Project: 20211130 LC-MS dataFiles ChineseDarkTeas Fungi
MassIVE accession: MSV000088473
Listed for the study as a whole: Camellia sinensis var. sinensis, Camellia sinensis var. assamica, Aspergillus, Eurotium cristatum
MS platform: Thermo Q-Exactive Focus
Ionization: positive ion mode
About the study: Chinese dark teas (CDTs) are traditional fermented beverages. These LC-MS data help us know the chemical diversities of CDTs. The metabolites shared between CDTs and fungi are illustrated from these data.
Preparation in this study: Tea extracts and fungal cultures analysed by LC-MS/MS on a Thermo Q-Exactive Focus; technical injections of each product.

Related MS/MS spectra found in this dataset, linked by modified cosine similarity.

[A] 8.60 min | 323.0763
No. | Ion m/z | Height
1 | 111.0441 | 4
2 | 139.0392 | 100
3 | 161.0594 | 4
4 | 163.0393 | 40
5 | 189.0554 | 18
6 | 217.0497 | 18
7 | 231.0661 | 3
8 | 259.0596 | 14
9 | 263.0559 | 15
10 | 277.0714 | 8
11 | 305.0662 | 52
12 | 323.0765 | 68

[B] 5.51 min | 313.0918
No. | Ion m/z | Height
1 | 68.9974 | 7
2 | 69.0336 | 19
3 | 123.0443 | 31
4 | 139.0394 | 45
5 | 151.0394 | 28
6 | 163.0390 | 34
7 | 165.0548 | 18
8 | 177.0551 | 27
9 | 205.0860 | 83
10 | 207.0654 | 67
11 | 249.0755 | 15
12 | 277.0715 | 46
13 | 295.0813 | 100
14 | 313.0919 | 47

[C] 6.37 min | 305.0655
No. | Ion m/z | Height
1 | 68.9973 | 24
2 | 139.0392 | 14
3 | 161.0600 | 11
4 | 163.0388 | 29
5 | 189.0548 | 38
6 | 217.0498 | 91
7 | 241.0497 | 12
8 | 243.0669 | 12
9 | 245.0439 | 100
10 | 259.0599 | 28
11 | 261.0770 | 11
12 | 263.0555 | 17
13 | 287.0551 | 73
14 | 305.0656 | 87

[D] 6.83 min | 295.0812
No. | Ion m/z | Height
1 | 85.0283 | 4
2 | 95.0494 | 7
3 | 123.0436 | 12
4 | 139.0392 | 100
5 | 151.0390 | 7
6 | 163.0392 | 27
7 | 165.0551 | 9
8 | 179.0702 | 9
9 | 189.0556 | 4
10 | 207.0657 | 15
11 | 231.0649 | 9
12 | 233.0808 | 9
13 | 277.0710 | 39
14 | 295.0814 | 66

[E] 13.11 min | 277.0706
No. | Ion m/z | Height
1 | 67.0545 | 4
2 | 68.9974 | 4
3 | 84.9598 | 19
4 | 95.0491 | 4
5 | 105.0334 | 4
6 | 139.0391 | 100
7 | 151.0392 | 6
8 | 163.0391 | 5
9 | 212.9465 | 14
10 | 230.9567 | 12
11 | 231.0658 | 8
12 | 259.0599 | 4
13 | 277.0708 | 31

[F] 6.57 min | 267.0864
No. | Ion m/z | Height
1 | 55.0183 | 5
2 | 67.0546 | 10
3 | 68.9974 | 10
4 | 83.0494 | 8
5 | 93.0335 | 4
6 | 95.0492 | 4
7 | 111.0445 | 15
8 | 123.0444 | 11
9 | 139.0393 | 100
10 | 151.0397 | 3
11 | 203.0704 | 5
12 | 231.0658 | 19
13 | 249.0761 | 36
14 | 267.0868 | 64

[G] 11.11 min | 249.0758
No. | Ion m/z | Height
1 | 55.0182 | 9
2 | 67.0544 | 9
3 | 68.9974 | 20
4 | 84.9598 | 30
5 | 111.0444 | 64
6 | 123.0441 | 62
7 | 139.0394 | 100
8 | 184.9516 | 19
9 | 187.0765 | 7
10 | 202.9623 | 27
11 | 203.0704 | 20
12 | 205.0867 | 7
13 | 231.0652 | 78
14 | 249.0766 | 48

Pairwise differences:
E = G +CO (27.9948)
F = G +H2O (18.0106)
D = F +CO (27.9948)
A = D +CO (27.9951)
B = D +H2O (18.0106)
A = C +H2O (18.0108)

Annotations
E: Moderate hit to teadenol A, C=C1C=C(C(=O)O)OC2Cc3c(O)cc(O)cc3OC12; C14H12O6 as [M+H]+. The formula is firmer than the structure.
G: Likely formula C13H12O5 ([M+H]+, ion C13H13O5+).
F: Main product ions: 249.0761 C13H13O5+, 231.0658 C13H11O4+, 139.0393 C7H7O3+. Ion formula C13H15O6+; adduct and structure open. (p = 1.00)
D: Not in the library, but it fragments like teadenol A (C=C1C=C(C(=O)O)OC2Cc3c(O)cc(O)cc3OC12) offset by +18.0106 = +H2O. Ion formula C14H15O7+. The formula is firmer than the structure.
A: Likely formula C15H14O8 ([M+H]+, ion C15H15O8+). Likely class: Benzopyrans.
B: Ion formula C14H17O8+; adduct and structure open.
C: Peaks explained: 287.0551 C15H11O6+, 245.0439 C13H9O5+, 217.0498 C12H9O4+, 189.0548 C11H9O3+. Ion formula C15H13O7+; adduct and structure open. (p = 0.99)
